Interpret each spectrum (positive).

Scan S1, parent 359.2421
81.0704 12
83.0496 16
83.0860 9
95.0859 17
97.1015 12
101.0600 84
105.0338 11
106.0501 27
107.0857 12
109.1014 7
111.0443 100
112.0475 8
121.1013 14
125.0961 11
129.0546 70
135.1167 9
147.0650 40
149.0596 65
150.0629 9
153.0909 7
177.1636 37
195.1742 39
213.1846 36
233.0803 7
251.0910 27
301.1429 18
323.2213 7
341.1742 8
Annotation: Ion C19H35O6+, likely [M+H]+ of C19H34O6; structure open. Estimated probability 0.81. It comes off at 5.0 min.
Annotated peaks: 323.2213 = C19H31O4+ | 213.1846 = C13H25O2+ | 195.1742 = C13H23O+ | 177.1636 = C13H21+ | 153.0909 = C9H13O2+ | 149.0596 = C9H9O2+ | 147.0650 = C6H11O4+ | 135.1167 = C10H15+ | 129.0546 = C6H9O3+ | 125.0961 = C8H13O+ | 121.1013 = C9H13+ | 111.0443 = C6H7O2+ | 109.1014 = C8H13+ | 107.0857 = C8H11+ | 105.0338 = C7H5O+ | 101.0600 = C5H9O2+ | 97.1015 = C7H13+ | 95.0859 = C7H11+ | 83.0860 = C6H11+ | 83.0496 = C5H7O+ | 81.0704 = C6H9+

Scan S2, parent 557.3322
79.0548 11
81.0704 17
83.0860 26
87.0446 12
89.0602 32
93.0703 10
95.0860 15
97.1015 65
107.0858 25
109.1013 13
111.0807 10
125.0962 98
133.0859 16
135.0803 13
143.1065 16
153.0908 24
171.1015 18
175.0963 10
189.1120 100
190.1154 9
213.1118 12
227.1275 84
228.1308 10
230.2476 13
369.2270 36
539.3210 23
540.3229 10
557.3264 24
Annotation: The ion is C29H49O10+. Another ion of the same compound would help confirm this. Estimated probability 0.96. It comes off at 4.8 min.
Annotated peaks: 557.3264 = precursor | 539.3210 = C29H47O9+ | 369.2270 = C20H33O6+ | 227.1275 = C12H19O4+ | 213.1118 = C11H17O4+ | 189.1120 = C9H17O4+ | 175.0963 = C8H15O4+ | 171.1015 = C9H15O3+ | 153.0908 = C9H13O2+ | 143.1065 = C8H15O2+ | 135.0803 = C9H11O+ | 125.0962 = C8H13O+ | 111.0807 = C7H11O+ | 109.1013 = C8H13+ | 107.0858 = C8H11+ | 97.1015 = C7H13+ | 95.0860 = C7H11+ | 93.0703 = C7H9+ | 89.0602 = C4H9O2+ | 87.0446 = C4H7O2+ | 83.0860 = C6H11+ | 81.0704 = C6H9+ | 79.0548 = C6H7+

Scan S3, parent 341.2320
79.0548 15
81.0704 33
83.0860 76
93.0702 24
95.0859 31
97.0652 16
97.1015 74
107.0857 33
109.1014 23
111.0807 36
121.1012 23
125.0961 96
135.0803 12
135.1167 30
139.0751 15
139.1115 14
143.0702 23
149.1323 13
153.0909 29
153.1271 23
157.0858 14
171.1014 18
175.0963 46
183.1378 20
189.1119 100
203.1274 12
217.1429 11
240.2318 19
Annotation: The ion is C19H33O5+. Another ion of the same compound would help confirm this. Estimated probability 0.96. It comes off at 5.0 min.
Annotated peaks: 217.1429 = C11H21O4+ | 203.1274 = C10H19O4+ | 189.1119 = C9H17O4+ | 183.1378 = C11H19O2+ | 175.0963 = C8H15O4+ | 171.1014 = C9H15O3+ | 157.0858 = C8H13O3+ | 153.1271 = C10H17O+ | 153.0909 = C9H13O2+ | 149.1323 = C11H17+ | 143.0702 = C7H11O3+ | 139.1115 = C9H15O+ | 139.0751 = C8H11O2+ | 135.1167 = C10H15+ | 135.0803 = C9H11O+ | 125.0961 = C8H13O+ | 121.1012 = C9H13+ | 111.0807 = C7H11O+ | 109.1014 = C8H13+ | 107.0857 = C8H11+ | 97.1015 = C7H13+ | 97.0652 = C6H9O+ | 95.0859 = C7H11+ | 93.0702 = C7H9+ | 83.0860 = C6H11+ | 81.0704 = C6H9+ | 79.0548 = C6H7+

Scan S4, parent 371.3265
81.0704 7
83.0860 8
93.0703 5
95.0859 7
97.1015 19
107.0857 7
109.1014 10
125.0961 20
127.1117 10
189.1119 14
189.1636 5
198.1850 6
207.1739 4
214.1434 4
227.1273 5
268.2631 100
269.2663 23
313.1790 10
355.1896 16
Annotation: The ion is C21H43N2O3+. Estimated probability 0.92. It comes off at 5.0 min.
Annotated peaks: 268.2631 = C17H34NO+ | 214.1434 = C11H20NO3+ | 198.1850 = C12H24NO+ | 189.1636 = C14H21+ | 127.1117 = C8H15O+ | 125.0961 = C8H13O+ | 109.1014 = C8H13+ | 107.0857 = C8H11+ | 97.1015 = C7H13+ | 95.0859 = C7H11+ | 93.0703 = C7H9+ | 83.0860 = C6H11+ | 81.0704 = C6H9+

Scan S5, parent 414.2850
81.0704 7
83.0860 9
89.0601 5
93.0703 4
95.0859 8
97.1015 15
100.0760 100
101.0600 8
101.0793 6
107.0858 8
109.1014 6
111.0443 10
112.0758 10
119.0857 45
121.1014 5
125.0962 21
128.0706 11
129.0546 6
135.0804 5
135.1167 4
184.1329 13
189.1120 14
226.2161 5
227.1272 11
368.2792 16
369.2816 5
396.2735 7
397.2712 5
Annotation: Ion C22H40NO6+, likely [M+H]+ of C22H39NO6; structure open. Estimated probability 0.84. It comes off at 5.0 min.
Annotated peaks: 396.2735 = C22H38NO5+ | 368.2792 = C21H38NO4+ | 227.1272 = C12H19O4+ | 226.2161 = C14H28NO+ | 189.1120 = C9H17O4+ | 184.1329 = C10H18NO2+ | 135.1167 = C10H15+ | 135.0804 = C9H11O+ | 129.0546 = C6H9O3+ | 128.0706 = C6H10NO2+ | 125.0962 = C8H13O+ | 121.1014 = C9H13+ | 119.0857 = C9H11+ | 112.0758 = C6H10NO+ | 111.0443 = C6H7O2+ | 109.1014 = C8H13+ | 107.0858 = C8H11+ | 101.0600 = C5H9O2+ | 100.0760 = C5H10NO+ | 97.1015 = C7H13+ | 95.0859 = C7H11+ | 93.0703 = C7H9+ | 83.0860 = C6H11+ | 81.0704 = C6H9+
Ranked candidates for C22H39NO6 [M+H]+: CC(=O)CCC(NC(=O)CCCCCCCCCCCCCCC(=O)O)C(=O)O, p=26% | other, p=74%

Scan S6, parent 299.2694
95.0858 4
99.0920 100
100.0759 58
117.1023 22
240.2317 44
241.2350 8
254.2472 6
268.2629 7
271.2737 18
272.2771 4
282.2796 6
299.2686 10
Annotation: Ion C17H35N2O2+, likely [M+H]+ of C17H34N2O2; structure open. Estimated probability 0.94. It comes off at 5.0 min.
Annotated peaks: 299.2686 = precursor | 271.2737 = C16H35N2O+ | 254.2472 = C16H32NO+ | 240.2317 = C15H30NO+ | 117.1023 = C5H13N2O+ | 100.0759 = C5H10NO+ | 99.0920 = C5H11N2+ | 95.0858 = C7H11+
Ranked candidates for C17H34N2O2 [M+H]+: CCCCCCCCCCCC(=O)NCCCN(C)C=O (in silico), p=8% | CCCCCCCCCCCC(=O)NCCCCNC=O (in silico), p=3% | other, p=89%

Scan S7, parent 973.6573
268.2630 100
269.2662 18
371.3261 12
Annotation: Unknown. It comes off at 4.9 min.

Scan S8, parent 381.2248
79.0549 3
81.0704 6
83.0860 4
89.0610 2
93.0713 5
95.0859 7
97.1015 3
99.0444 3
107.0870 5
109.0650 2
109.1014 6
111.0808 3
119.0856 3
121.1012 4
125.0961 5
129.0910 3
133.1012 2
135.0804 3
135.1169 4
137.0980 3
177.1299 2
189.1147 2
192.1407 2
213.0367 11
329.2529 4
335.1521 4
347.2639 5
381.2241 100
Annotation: Ion C19H34NaO6+, likely [M+Na]+ of C19H34O6; structure open. Another ion of the same compound would help confirm this. Estimated probability 0.91. It comes off at 5.0 min.
Annotated peaks: 381.2241 = precursor | 213.0367 = C7H10NaO6+ | 135.1169 = C10H15+ | 135.0804 = C9H11O+ | 129.0910 = C7H13O2+ | 125.0961 = C8H13O+ | 121.1012 = C9H13+ | 119.0856 = C9H11+ | 111.0808 = C7H11O+ | 109.1014 = C8H13+ | 109.0650 = C7H9O+ | 99.0444 = C5H7O2+ | 97.1015 = C7H13+ | 95.0859 = C7H11+ | 83.0860 = C6H11+ | 81.0704 = C6H9+ | 79.0549 = C6H7+

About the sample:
Source given for the study: environmental samples
Acquired on: Q Exactive
Setting: roommates apartment
Material: surface swab
Extract: 50% ethanol swab
Data set: MS Human Habitat Group 4
Keywords: Room, floor, furniture, environment
